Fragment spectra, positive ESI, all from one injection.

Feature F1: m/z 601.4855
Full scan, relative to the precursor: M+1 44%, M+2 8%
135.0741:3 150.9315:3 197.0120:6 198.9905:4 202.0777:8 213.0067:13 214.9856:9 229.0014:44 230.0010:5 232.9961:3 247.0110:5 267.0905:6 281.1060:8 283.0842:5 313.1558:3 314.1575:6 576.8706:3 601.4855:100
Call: Not annotated. Retention time: 24.2 min. CE 25.

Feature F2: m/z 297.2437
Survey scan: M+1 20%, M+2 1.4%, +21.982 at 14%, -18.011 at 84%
67.0544:11[C5H7+] 69.0700:14[C5H9+] 79.0544:6[C6H7+] 81.0700:25[C6H9+] 93.0700:15[C7H9+] 95.0856:30[C7H11+] 97.0648:6[C6H9O+] 97.1012:8[C7H13+] 107.0856:9[C8H11+] 109.1012:14[C8H13+] 121.1011:27[C9H13+] 123.1168:15[C9H15+] 135.1168:8[C10H15+] 137.1325:6[C10H17+] 139.1117:24[C9H15O+] 149.1324:7[C11H17+] 203.1279:7 243.2107:6[C18H27+ (loss of 3 H2O)] 261.2213:23[C18H29O+ (loss of 2 H2O)] 279.2319:100[C18H31O2+ (loss of H2O)] 280.2352:14 297.2424:8[C18H33O3+ precursor]
Call: Composition C18H33O3+; not identified further. Confidence 1.00. Retention time: 24.1 min. CE 25.

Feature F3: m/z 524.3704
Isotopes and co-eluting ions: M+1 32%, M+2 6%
86.0965:2 184.0732:100[C5H15NO4P+] 185.0768:4 506.3602:2 524.3706:19[C26H55NO7P+ precursor]
Call: Composition C26H55NO7P+; not identified further. Confidence 1.00. Retention time: 24.1 min. CE 25.

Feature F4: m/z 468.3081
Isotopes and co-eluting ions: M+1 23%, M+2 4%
71.0855:2 150.9311:4 150.9427:3 156.1429:3 202.0777:7 227.8823:3 272.7938:3 296.2949:3 306.8579:3 327.2894:100[C20H39O3+] 328.2931:12 407.2572:5 450.2982:5[C22H45NO6P+ (loss of H2O)] 468.3089:7[C22H47NO7P+ precursor]
Call: [M+H]+ of LPE 17:0, C22H46NO7P (rule-based lipid annotation). The spectrum gives chain length, not branching or attachment site. Retention time: 23.3 min. CE 25.

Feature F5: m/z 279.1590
57.0700:4 67.0544:7[C5H7+] 69.0701:8[C5H9+] 81.0701:14[C6H9+] 83.0857:3 93.0700:8[C7H9+] 95.0857:17[C7H11+] 97.0648:3 107.0856:5 109.1013:10[C8H13+] 121.1012:11[C9H13+] 123.1169:5[C9H15+] 133.1013:3[C10H13+] 135.1169:5[C10H15+] 137.1325:3[C10H17+] 139.1118:7 149.0233:100[C8H5O3+] 149.1326:3 150.0266:5 243.2105:3 251.2370:3 261.2213:10
Call: Level 3: C16H22O4 | [M+H]+ | Dibutyl phthalate or isomer | C(=O)(OCCCC)c1ccccc1C(=O)OCCCC. Class: Benzenoids / Benzene and substituted derivatives. Retention time: 24.2 min. CE 25.

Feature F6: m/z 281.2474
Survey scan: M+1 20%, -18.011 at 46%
57.0699:35[C4H9+] 69.0699:95[C5H9+] 81.0699:45[C6H9+] 83.0855:100[C6H11+] 95.0855:58[C7H11+] 97.1011:100[C7H13+] 107.0857:26[C8H11+] 109.1012:41[C8H13+] 111.1170:54[C8H15+] 119.0855:31[C9H11+] 121.1012:25[C9H13+] 133.1012:45[C10H13+] 135.1169:33[C10H15+] 147.1167:38[C11H15+] 149.1324:27[C11H17+] 161.1323:36 175.1480:22 189.1634:31 202.0777:33 221.2261:22[C16H29+ (loss of C2H4O2)] 245.2263:82[C18H29+ (loss of 2 H2O)] 263.2372:82[C18H31O+ (loss of H2O)]
Call: Composition C18H33O2+; not identified further. Class: Fatty Acyls. Confidence 1.00. Retention time: 23.4 min. CE 25.

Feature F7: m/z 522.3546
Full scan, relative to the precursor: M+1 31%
86.0965:5[C5H12N+] 104.1070:67[C5H14NO+] 105.1104:2 124.9997:2 184.0732:100[C5H15NO4P+] 185.0767:3 202.0777:1 258.1101:3 339.2894:2 504.3446:12[C26H51NO6P+ (loss of H2O)] 505.3483:3 522.3550:98[C26H53NO7P+ precursor]
Call: lysophosphatidylcholine; LPC 18:1; C26H52NO7P; [M+H]+. The chain is known only by its carbons and double bonds. Retention time: 22.7 min. CE 25.

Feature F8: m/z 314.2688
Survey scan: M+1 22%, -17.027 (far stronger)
81.0698:8[C6H9+] 91.0542:28[C7H7+] 93.0698:8[C7H9+] 95.0855:8[C7H11+] 109.1012:11[C8H13+] 121.1012:11[C9H13+] 123.1166:8[C9H15+] 129.1564:5 149.0230:14 150.9304:8 150.9370:8 202.0777:16 255.1747:6 273.1007:6 273.1851:21 279.2321:100[C18H31O2+ (loss of H2O + NH3)] 280.2362:11 297.2429:9[C18H33O3+ (loss of NH3)]
Call: Composition C18H36NO3+; not identified further. Confidence 0.96. Retention time: 24.2 min. CE 25.

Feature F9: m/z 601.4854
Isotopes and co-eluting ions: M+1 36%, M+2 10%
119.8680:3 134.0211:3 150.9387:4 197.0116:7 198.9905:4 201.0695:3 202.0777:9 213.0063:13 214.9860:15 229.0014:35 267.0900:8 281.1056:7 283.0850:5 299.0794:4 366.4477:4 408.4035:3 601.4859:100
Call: Unassigned. Retention time: 23.4 min. CE 25.

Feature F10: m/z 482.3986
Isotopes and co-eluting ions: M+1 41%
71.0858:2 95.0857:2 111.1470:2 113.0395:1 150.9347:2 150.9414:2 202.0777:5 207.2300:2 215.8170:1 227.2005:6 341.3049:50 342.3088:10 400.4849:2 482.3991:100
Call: Unassigned. Retention time: 24.2 min. CE 25.

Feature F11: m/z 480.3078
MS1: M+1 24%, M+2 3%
95.0857:5[C7H11+] 97.1014:6[C7H13+] 104.1071:40[C5H14NO+] 109.1014:6[C8H13+] 150.9316:4 150.9384:4 155.0107:8[C3H8O5P+] 184.0731:8[C5H15NO4P+] 202.0777:9 308.2943:9[C20H38NO+] 339.2894:100[C21H39O3+] 340.2925:45 341.2964:5 365.3203:8 383.3305:19 384.3325:6 401.3423:4 419.2560:6[C21H40O6P+ (loss of C2H7NO)] 462.2978:15[C23H45NO6P+ (loss of H2O)] 463.3010:12 477.6593:4 480.3082:33[C23H47NO7P+ precursor]
Call: Composition C23H47NO7P+; not identified further. Class: Glycerophospholipids. Confidence 1.00. Retention time: 22.5 min. CE 25.

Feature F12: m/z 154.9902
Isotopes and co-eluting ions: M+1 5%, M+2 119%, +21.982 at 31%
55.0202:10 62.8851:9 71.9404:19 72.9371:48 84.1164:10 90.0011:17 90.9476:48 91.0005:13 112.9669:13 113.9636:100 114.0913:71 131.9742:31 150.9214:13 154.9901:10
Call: No confident match or formula. Retention time: 22.4 min. CE 25.

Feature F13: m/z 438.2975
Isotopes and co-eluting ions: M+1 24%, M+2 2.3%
84.0809:2[C5H10N+] 97.1012:1[C7H13+] 142.0261:2[C2H9NO4P+] 155.0104:6[C3H8O5P+] 198.0524:2[C5H13NO5P+] 202.0777:2 266.2842:92[C18H36N+] 267.2877:12 284.2947:42[C18H38NO+] 285.2982:6 364.2606:9[C18H39NO4P+ (loss of C3H6O2)] 365.2643:1 395.2563:2 420.2873:22[C21H43NO5P+ (loss of H2O)] 421.2902:4 438.2977:100[C21H45NO6P+ precursor]
Call: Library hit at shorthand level: LPE O-16:1 | C21H44NO6P | [M+H]+. (ether lysophosphatidylethanolamine). Retention time: 22.7 min. CE 25.

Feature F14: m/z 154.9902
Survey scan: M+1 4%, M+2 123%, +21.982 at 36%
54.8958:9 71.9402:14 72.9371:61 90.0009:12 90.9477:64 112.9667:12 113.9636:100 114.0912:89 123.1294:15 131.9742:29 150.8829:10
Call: Unknown. Retention time: 23.1 min. CE 25.

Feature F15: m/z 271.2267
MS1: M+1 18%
57.0700:31[C4H9+] 69.0700:12[C5H9+] 81.0699:32[C6H9+] 83.0856:22[C6H11+] 85.1012:86[C6H13+] 95.0855:45[C7H11+] 97.1012:37[C7H13+] 107.0856:12[C8H11+] 109.1011:35[C8H13+] 113.0961:99[C7H13O+] 119.0848:13[C9H11+] 123.1168:18[C9H15+] 125.1328:13[C9H17+] 133.1011:26[C10H13+] 147.1170:15[C11H15+] 161.1325:19 165.1276:17 202.0777:27 217.1951:35[C16H25+ (loss of 3 H2O)] 225.2217:19[C15H29O+ (loss of CH2O2)] 235.2057:21[C16H27O+ (loss of 2 H2O)] 271.2270:100[C16H31O3+ precursor]
Call: Ion C16H31O3+, likely [M+H]+ of C16H30O3; structure open. Confidence 0.84. Retention time: 23.0 min. CE 25.

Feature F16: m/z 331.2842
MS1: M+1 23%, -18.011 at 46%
69.0700:6 71.0856:38 81.0699:20[C6H9+] 83.0856:15[C6H11+] 85.1012:23[C6H13+] 95.0855:30[C7H11+] 97.1013:10[C7H13+] 98.9842:18 109.1012:19[C8H13+] 123.1170:11[C9H15+] 137.1323:6[C10H17+] 155.0190:8 171.0141:32 194.0298:7 202.0777:12 239.1129:17 239.2370:37[C16H31O+ (loss of C3H8O3)] 240.0995:26 307.2123:19 308.2137:7 313.2741:100[C19H37O3+ (loss of H2O)] 314.2780:12
Call: [M+H]+ of C19H38O4. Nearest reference: MG 16:0; the fit is partial. The spectrum does not separate it from Ceratodictyol. Retention time: 24.2 min. CE 25.

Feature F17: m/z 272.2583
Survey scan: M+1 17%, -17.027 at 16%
57.0700:16[C4H9+] 62.0601:100[C2H8NO+] 115.9439:13 120.9717:13 202.0777:41 254.2473:17[C16H32NO+ (loss of H2O)] 255.2326:25[C16H31O2+ (loss of NH3)] 272.2586:60[C16H34NO2+ precursor]
Call: N-acylethanolamine; NAE 14:0; C16H33NO2; [M+H]+. Retention time: 23.3 min. CE 25.

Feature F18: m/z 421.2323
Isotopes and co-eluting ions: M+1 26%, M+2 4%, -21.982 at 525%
71.0856:2 116.1283:2 146.9816:15[C2H5NaO4P+] 149.0239:2 150.9350:4 200.1186:2 202.0777:7 203.0445:4[C6H13NaO4P+] 221.0550:4[C6H15NaO5P+] 321.1437:19[C12H27NaO6P+] 372.0811:2 376.2603:3 421.2324:100[C18H39NaO7P+ precursor]
Call: [M+Na]+ of C18H39O7P. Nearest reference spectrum Tri(butoxyethyl)phosphate, CCCCOCCOP(=O)(OCCOCCCC)OCCOCCCC; the fit is partial, so an isomer is as likely. Retention time: 23.5 min. CE 25.

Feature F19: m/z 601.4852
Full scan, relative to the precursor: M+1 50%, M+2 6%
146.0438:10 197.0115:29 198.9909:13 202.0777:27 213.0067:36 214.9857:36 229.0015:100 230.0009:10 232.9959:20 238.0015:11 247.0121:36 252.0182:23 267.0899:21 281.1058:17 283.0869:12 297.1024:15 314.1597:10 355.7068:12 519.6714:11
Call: No annotation. Retention time: 23.9 min. CE 25.

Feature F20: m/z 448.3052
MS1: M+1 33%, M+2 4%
76.0394:9[C2H6NO2+] 146.0449:8[C5H8NO4+] 149.0235:7[C8H5O3+] 158.0811:17[C7H12NO3+] 202.0777:10 209.1325:10[C16H17+] 213.1635:6[C16H21+] 224.1282:6[C12H18NO3+] 227.1426:7[C16H19O+] 255.2116:8[C19H27+] 257.2264:6[C19H29+] 270.2064:5[C15H28NO3+] 295.2411:5[C22H31+] 319.2421:19[C24H31+] 320.2450:4 337.2528:56[C24H33O+] 338.2563:15 412.2852:100[C26H38NO3+ (loss of 2 H2O)] 413.2886:30 430.2953:44[C26H40NO4+ (loss of H2O)] 431.2984:11 448.3059:15[C26H42NO5+ precursor]
Call: Composition C26H42NO5+; not identified further. Class: Steroids and steroid derivatives. Confidence 1.00. Retention time: 23.4 min. CE 25.

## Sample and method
Organism or sample type: Homo sapiens
Acquired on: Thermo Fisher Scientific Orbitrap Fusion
This injection: material: infant stool; clinical group: maternal vitamin D sufficient (25-D >45 ng/mL); extract: methanol; chromatography: Reversed phase; Phenomenex Luna C18 (100 mm x 1 mm, 3-micron, 100 angstrom Pore); sample source: Infant Stool MS Ionization; vitamin d status: High
Study: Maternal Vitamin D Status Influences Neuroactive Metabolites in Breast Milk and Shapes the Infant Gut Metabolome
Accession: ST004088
